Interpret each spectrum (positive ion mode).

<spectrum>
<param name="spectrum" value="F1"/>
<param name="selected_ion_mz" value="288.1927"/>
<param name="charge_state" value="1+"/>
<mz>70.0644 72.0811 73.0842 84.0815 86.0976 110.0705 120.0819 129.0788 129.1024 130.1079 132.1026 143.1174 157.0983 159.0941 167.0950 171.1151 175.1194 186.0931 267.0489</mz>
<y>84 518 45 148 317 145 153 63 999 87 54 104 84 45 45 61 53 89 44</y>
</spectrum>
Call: Ion C13H26N3O4+, likely [M+H]+ of C13H25N3O4; structure open. Observed at 220 s.
Peaks:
70.0644 C4H8N+
72.0811 C4H10N+
84.0815 C5H10N+
110.0705 C5H8N3+
129.1024 C6H13N2O+
132.1026 C6H14NO2+
143.1174 C7H15N2O+
Chance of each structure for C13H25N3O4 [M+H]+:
Gly-Val-Leu, CC(C)CC(NC(=O)C(NC(=O)CN)C(C)C)C(=O)O 0.32
Gly-Val-Ile, CCC(C)C(NC(=O)C(NC(=O)CN)C(C)C)C(=O)O 0.07
other 0.61

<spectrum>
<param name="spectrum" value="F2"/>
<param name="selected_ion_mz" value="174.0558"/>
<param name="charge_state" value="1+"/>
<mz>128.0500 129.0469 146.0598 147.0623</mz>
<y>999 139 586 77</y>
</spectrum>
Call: Ion formula C10H8NO2+; adduct and structure open. Observed at 203 s.
Peaks:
128.0500 C9H6N+ (loss of CH2O2)
146.0598 C9H8NO+ (loss of CO)
Chance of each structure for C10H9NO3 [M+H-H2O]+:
(2-oxo-2,3-dihydro-1H-indol-3-yl)acetic acid, O=C(O)CC1C(O)=Nc2ccccc21 0.30
other 0.70

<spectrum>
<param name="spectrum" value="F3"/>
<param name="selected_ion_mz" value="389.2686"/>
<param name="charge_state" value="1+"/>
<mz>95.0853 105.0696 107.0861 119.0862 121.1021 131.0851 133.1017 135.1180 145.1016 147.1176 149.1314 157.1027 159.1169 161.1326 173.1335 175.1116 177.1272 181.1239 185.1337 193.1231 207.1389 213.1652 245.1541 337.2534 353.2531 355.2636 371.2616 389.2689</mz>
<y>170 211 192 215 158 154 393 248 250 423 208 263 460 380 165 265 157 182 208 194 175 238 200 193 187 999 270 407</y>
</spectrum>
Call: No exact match. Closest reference: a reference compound, CC(CCC(=O)O)C1CCC2C3C(O)CC4CC(=O)CCC4(C)C3CCC12C ([M+H-H2O]+ 373.2737), shifted by +15.9949 (+O). Ion formula C24H37O4+. Most simply an extra oxygen (hydroxylated or oxidized form), position undetermined. The link is tentative. Observed at 350 s.
Peaks:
95.0853 C7H11+
105.0696 C8H9+
107.0861 C8H11+
119.0862 C9H11+
121.1021 C9H13+
131.0851 C10H11+
133.1017 C10H13+
135.1180 C10H15+
145.1016 C11H13+
147.1176 C11H15+
159.1169 C12H15+
161.1326 C12H17+
173.1335 C13H17+
175.1116 C12H15O+
177.1272 C12H17O+
185.1337 C14H17+
193.1231 C12H17O2+
207.1389 C13H19O2+
213.1652 C16H21+
245.1541 C16H21O2+
389.2689 C24H37O4+ precursor

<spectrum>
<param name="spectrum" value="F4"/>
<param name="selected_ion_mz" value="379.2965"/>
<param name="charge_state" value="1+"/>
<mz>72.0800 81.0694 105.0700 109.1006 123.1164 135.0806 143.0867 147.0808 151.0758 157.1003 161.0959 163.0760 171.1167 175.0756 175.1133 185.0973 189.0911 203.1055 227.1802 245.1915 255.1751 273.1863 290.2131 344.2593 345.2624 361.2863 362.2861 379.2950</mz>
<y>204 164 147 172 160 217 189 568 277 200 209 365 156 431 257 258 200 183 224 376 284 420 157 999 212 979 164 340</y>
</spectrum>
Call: Ion C22H39N2O3+, likely [M+H]+ of C22H38N2O3; structure open. Observed at 330 s.
Peaks:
72.0800 C4H10N+
81.0694 C6H9+
105.0700 C8H9+
109.1006 C8H13+
123.1164 C9H15+
135.0806 C9H11O+
147.0808 C10H11O+
151.0758 C9H11O2+
161.0959 C11H13O+
163.0760 C10H11O2+
171.1167 C13H15+
175.0756 C11H11O2+
185.0973 C13H13O+
189.0911 C12H13O2+
245.1915 C17H25O+
290.2131 C18H28NO2+ (loss of C4H11NO)
344.2593 C22H34NO2+ (loss of H2O + NH3)
361.2863 C22H37N2O2+ (loss of H2O)
379.2950 C22H39N2O3+ precursor

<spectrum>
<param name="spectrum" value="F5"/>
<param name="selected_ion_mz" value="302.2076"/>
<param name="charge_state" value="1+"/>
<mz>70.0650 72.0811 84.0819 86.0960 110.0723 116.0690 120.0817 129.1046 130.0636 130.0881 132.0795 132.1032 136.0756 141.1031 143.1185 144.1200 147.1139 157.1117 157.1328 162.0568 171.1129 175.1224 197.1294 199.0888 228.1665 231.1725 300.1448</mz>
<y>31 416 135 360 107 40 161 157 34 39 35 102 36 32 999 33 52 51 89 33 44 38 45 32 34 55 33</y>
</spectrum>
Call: Ion C14H28N3O4+, likely [M+H]+ of C14H27N3O4; structure open. Observed at 220 s.
Peaks:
72.0811 C4H10N+
86.0960 C5H12N+
110.0723 C5H8N3+
120.0817 C8H10N+
143.1185 C7H15N2O+
147.1139 C6H15N2O2+
157.1328 C8H17N2O+
171.1129 C8H15N2O2+
197.1294 C10H17N2O2+
Chance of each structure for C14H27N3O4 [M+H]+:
Ala-Val-Leu, CC(C)CC(NC(=O)C(NC(=O)C(C)N)C(C)C)C(=O)O 0.19
Ala-Val-Ile, CCC(C)C(NC(=O)C(NC(=O)C(C)N)C(C)C)C(=O)O 0.11
other 0.70

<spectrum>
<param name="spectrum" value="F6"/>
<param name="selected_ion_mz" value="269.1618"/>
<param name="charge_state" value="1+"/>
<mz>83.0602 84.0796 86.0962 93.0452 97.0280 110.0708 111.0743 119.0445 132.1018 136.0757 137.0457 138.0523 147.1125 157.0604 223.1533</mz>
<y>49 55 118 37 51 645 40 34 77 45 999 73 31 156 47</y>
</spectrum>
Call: Ion C12H21N4O3+, likely [M+H]+ of C12H20N4O3; structure open. Observed at 32 s.
Peaks:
83.0602 C4H7N2+
86.0962 C5H12N+
97.0280 C5H5O2+
110.0708 C5H8N3+
132.1018 C6H14NO2+
136.0757 C8H10NO+
137.0457 C5H5N4O+
157.0604 C6H9N2O3+
Chance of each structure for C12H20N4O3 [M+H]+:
Histidinyl-Isoleucine, CCC(C)C(NC(=O)C(N)Cc1c[nH]cn1)C(=O)O 0.12
Histidinyl-Leucine, CC(C)CC(NC(=O)C(N)Cc1c[nH]cn1)C(=O)O 0.10
other 0.78

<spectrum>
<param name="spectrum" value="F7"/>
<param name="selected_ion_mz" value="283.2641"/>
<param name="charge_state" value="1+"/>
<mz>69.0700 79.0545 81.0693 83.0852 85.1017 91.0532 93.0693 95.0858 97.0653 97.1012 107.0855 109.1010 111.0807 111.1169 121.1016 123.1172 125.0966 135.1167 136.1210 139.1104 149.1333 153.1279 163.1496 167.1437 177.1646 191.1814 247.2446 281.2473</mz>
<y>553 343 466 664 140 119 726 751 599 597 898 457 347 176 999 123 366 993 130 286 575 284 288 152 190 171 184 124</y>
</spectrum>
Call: Ion formula C18H35O2+; adduct and structure open. Observed at 463 s.
Peaks:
69.0700 C5H9+
79.0545 C6H7+
81.0693 C6H9+
83.0852 C6H11+
85.1017 C6H13+
93.0693 C7H9+
95.0858 C7H11+
97.0653 C6H9O+
97.1012 C7H13+
107.0855 C8H11+
109.1010 C8H13+
111.0807 C7H11O+
111.1169 C8H15+
121.1016 C9H13+
123.1172 C9H15+
125.0966 C8H13O+
135.1167 C10H15+
149.1333 C11H17+
153.1279 C10H17O+
167.1437 C11H19O+

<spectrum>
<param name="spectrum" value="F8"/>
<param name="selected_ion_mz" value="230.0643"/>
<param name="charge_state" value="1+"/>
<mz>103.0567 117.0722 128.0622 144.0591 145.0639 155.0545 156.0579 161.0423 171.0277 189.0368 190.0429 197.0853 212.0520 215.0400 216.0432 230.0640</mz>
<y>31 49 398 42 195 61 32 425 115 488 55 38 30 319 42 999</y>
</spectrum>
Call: Ion formula C13H12NOS+; adduct and structure open. Observed at 349 s.
Peaks:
128.0622 C10H8+•
161.0423 C10H9S+ (loss of C3H3NO)
189.0368 C11H9OS+ (loss of C2H3N)
212.0520 C13H10NS+ (loss of H2O)
215.0400 C12H9NOS+•
230.0640 C13H12NOS+ precursor

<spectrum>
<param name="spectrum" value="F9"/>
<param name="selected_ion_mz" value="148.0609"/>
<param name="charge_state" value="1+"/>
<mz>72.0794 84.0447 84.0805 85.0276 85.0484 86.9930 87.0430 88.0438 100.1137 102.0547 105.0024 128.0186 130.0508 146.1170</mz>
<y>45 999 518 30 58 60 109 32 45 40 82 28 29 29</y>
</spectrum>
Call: Best structure, with high confidence: glutamic acid, NC(CCC(=O)O)C(=O)O (C5H9NO4, [M+H]+). Observed at 19 s.
Peaks:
84.0447 C4H6NO+ (loss of CH2O2 + H2O)
Chance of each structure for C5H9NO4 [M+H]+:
glutamic acid, NC(CCC(=O)O)C(=O)O 0.96
other 0.04

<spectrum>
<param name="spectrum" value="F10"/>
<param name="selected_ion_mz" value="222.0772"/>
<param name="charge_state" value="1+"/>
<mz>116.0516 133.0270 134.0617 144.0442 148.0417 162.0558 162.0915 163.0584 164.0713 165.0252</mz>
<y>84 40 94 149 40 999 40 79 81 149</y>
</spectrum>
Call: Ion C11H12NO4+, likely [M+H]+ of C11H11NO4; structure open. Observed at 243 s.
Peaks:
144.0442 C9H6NO+ (loss of C2H6O3)
162.0558 C9H8NO2+ (loss of C2H4O2)
164.0713 C9H10NO2+ (loss of C2H2O2)
Chance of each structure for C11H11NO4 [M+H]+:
Methyl 5-hydroxyoxindole-3-acetate, COC(=O)CC1C(=O)Nc2ccc(O)cc21 0.11
3,5-dihydroxy-3-(2-oxopropyl)-1H-indol-2-one, CC(=O)CC1(O)C(=O)Nc2ccc(O)cc21 0.05
other 0.84

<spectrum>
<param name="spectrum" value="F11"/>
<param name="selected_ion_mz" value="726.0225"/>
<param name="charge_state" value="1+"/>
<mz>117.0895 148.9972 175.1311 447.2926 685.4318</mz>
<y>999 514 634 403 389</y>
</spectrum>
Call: Best formula C21H14F3N7O17S as [M+H]+; not identified further. Observed at 559 s.
Peaks:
148.9972 C4H3F2N2S+

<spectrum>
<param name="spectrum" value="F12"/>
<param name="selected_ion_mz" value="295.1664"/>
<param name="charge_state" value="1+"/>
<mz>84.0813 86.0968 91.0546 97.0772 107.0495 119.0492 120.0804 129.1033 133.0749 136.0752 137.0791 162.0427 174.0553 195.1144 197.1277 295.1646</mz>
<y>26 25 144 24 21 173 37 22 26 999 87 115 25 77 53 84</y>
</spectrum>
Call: H-Tyr-Leu-OH, CC(C)CC(NC(=O)C(N)Cc1ccc(O)cc1)C(=O)O or a close isomer (C15H22N2O4, [M+H]+). Observed at 214 s.
Peaks:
91.0546 C7H7+
119.0492 C8H7O+
136.0752 C8H10NO+
162.0427 C8H6N2O2+•
197.1277 C10H17N2O2+ (loss of C5H6O2)
295.1646 C15H23N2O4+ precursor

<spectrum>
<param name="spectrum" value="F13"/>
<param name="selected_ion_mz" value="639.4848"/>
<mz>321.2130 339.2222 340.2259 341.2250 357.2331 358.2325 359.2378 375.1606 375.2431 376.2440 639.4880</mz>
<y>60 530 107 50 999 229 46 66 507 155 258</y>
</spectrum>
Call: No annotation. Observed at 465 s.

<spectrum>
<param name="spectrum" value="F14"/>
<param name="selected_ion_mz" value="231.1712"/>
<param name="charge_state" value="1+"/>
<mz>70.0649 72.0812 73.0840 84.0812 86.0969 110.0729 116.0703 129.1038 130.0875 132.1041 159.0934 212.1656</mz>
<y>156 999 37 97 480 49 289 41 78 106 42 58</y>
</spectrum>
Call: Ion C11H23N2O3+, likely [M+H]+ of C11H22N2O3; structure open. Observed at 201 s.
Peaks:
70.0649 C4H8N+
72.0812 C4H10N+
84.0812 C5H10N+
86.0969 C5H12N+
116.0703 C5H10NO2+

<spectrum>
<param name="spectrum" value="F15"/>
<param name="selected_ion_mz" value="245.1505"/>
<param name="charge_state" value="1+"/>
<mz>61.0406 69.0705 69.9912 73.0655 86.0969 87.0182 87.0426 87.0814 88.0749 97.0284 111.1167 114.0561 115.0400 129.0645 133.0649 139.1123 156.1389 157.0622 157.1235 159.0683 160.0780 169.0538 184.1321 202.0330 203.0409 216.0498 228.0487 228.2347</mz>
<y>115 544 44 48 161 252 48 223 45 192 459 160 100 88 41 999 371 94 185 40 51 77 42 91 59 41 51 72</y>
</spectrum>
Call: Ion C11H21N2O4+, likely [M+H]+ of C11H20N2O4; structure open. Observed at 312 s.
Peaks:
69.0705 C5H9+
73.0655 C4H9O+
86.0969 C5H12N+
87.0182 C2H3N2O2+
87.0814 C5H11O+
88.0749 C4H10NO+
97.0284 C5H5O2+
111.1167 C8H15+
114.0561 C5H8NO2+
115.0400 C5H7O3+
133.0649 C9H9O+
139.1123 C9H15O+
156.1389 C9H18NO+ (loss of C2H3NO3)
Chance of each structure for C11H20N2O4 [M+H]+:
2-(carbamoylcarbamoyl)-2-ethyl-3-methylhexanoic acid, CCCC(C)C(CC)(C(=O)O)C(=O)NC(N)=O 0.46
CCC(CC)C(CC)(C(=O)O)C(=O)NC(N)=O (in silico) 0.03
other 0.51

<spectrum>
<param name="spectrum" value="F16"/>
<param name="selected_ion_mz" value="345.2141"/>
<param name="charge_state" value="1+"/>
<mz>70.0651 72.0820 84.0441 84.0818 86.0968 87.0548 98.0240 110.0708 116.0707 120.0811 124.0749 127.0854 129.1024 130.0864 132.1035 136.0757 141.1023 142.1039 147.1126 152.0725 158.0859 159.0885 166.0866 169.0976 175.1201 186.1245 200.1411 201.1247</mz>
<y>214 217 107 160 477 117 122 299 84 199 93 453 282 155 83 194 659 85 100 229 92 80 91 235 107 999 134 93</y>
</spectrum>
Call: Ion C15H29N4O5+, likely [M+H]+ of C15H28N4O5; structure open. Observed at 218 s.
Peaks:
70.0651 C4H8N+
84.0441 C4H6NO+
84.0818 C5H10N+
86.0968 C5H12N+
87.0548 C3H7N2O+
98.0240 C4H4NO2+
110.0708 C5H8N3+
116.0707 C5H10NO2+
120.0811 C8H10N+
124.0749 C7H10NO+
129.1024 C6H13N2O+
130.0864 C6H12NO2+
136.0757 C8H10NO+
141.1023 C7H13N2O+
147.1126 C6H15N2O2+
159.0885 C5H11N4O2+
166.0866 C9H12NO2+
169.0976 C8H13N2O2+
186.1245 C8H16N3O2+
Chance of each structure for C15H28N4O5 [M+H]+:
Asn-Val-Leu, CC(C)CC(NC(=O)C(NC(=O)C(N)CC(N)=O)C(C)C)C(=O)O 0.19
Asn-Val-Ile, CCC(C)C(NC(=O)C(NC(=O)C(N)CC(N)=O)C(C)C)C(=O)O 0.05
other 0.76

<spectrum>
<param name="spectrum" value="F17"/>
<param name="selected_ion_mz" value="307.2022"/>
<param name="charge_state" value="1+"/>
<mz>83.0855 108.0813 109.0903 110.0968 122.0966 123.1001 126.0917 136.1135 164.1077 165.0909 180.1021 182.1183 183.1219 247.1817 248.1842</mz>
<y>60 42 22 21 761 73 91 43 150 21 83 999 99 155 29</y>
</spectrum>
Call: Best ion formula, uncertain: C17H27N2O3+. Observed at 306 s.
Peaks:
83.0855 C6H11+
108.0813 C7H10N+
122.0966 C8H12N+
126.0917 C7H12NO+
164.1077 C10H14NO+
180.1021 C10H14NO2+
182.1183 C10H16NO2+
247.1817 C15H23N2O+ (loss of C2H4O2)

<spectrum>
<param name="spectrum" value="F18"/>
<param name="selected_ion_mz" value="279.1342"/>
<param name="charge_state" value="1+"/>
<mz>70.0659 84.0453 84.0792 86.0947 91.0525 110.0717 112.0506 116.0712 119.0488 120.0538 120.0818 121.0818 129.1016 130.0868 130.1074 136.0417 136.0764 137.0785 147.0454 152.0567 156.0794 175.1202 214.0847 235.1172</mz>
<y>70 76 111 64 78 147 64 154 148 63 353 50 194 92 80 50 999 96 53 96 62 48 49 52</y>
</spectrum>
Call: Ion C14H19N2O4+, likely [M+H]+ of C14H18N2O4; structure open. Likely class: Carboxylic acids and derivatives. Observed at 189 s.
Peaks:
70.0659 C4H8N+
84.0453 C4H6NO+
116.0712 C5H10NO2+
119.0488 C8H7O+
120.0818 C8H10N+
129.1016 C6H13N2O+
130.0868 C6H12NO2+
136.0764 C8H10NO+
Chance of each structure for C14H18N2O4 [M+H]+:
tyrosyl-proline, NC(Cc1ccc(O)cc1)C(=O)N1CCCC1C(=O)O 0.27
prolyltyrosine, O=C(O)C(Cc1ccc(O)cc1)NC(=O)C1CCCN1 0.05
other 0.68

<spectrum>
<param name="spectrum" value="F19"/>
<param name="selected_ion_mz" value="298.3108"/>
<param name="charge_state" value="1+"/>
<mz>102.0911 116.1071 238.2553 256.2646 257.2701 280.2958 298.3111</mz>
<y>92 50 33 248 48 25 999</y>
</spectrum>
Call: Ion C19H40NO+, likely [M+H]+ of C19H39NO; structure open. Observed at 542 s.
Peaks:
102.0911 C5H12NO+
116.1071 C6H14NO+
256.2646 C16H34NO+ (loss of C3H6)
298.3111 C19H40NO+ precursor

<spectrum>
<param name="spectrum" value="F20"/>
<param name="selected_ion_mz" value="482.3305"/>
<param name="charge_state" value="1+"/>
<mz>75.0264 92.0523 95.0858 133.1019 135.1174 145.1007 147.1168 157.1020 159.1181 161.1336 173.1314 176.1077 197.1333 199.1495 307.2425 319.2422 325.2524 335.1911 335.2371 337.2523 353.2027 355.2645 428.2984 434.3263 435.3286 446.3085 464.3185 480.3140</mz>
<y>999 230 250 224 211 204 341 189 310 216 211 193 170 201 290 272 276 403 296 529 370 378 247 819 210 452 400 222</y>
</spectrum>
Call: Ion C27H48NO4S+, likely [M+H]+ of C27H47NO4S; structure open. Likely class: Steroids and steroid derivatives. Observed at 347 s.
Peaks:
75.0264 C3H7S+
92.0523 C3H10NS+
95.0858 C7H11+
133.1019 C10H13+
135.1174 C10H15+
145.1007 C11H13+
147.1168 C11H15+
157.1020 C12H13+
161.1336 C12H17+
176.1077 C11H14NO+
197.1333 C15H17+
319.2422 C24H31+
335.1911 C19H29NO2S+•
335.2371 C24H31O+
337.2523 C24H33O+
353.2027 C19H31NO3S+•
355.2645 C24H35O2+
428.2984 C27H42NOS+ (loss of 3 H2O)
434.3263 C26H44NO4+ (loss of CH4S)
446.3085 C27H44NO2S+ (loss of 2 H2O)
464.3185 C27H46NO3S+ (loss of H2O)
Chance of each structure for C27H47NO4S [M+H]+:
CSCCNC(=O)CCC(C)C1CCC2C3C(O)C(O)C4CC(O)CCC4(C)C3CCC12C 0.47
CSCCNC(=O)CCC(C)C1CCC2C3C(O)CC4CC(O)CCC4(C)C3CC(O)C12C 0.06
other 0.47

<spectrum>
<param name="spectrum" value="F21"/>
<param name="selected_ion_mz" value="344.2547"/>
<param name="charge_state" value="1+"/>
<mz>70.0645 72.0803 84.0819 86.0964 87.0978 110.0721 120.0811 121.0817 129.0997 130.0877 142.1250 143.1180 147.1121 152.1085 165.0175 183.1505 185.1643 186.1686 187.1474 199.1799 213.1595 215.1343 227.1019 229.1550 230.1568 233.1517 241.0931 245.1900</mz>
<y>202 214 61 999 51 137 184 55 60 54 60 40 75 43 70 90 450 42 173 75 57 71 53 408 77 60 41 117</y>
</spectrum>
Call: Ion C17H34N3O4+, likely [M+H]+ of C17H33N3O4; structure open. Observed at 241 s.
Peaks:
70.0645 C4H8N+
72.0803 C4H10N+
86.0964 C5H12N+
110.0721 C5H8N3+
120.0811 C8H10N+
143.1180 C7H15N2O+
147.1121 C6H15N2O2+
185.1643 C10H21N2O+
187.1474 C14H19+
199.1799 C11H23N2O+
213.1595 C11H21N2O2+
229.1550 C11H21N2O3+
245.1900 C15H23N3+•

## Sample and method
Source: Rattus norvegicus
Mass spectrometer: impact
Run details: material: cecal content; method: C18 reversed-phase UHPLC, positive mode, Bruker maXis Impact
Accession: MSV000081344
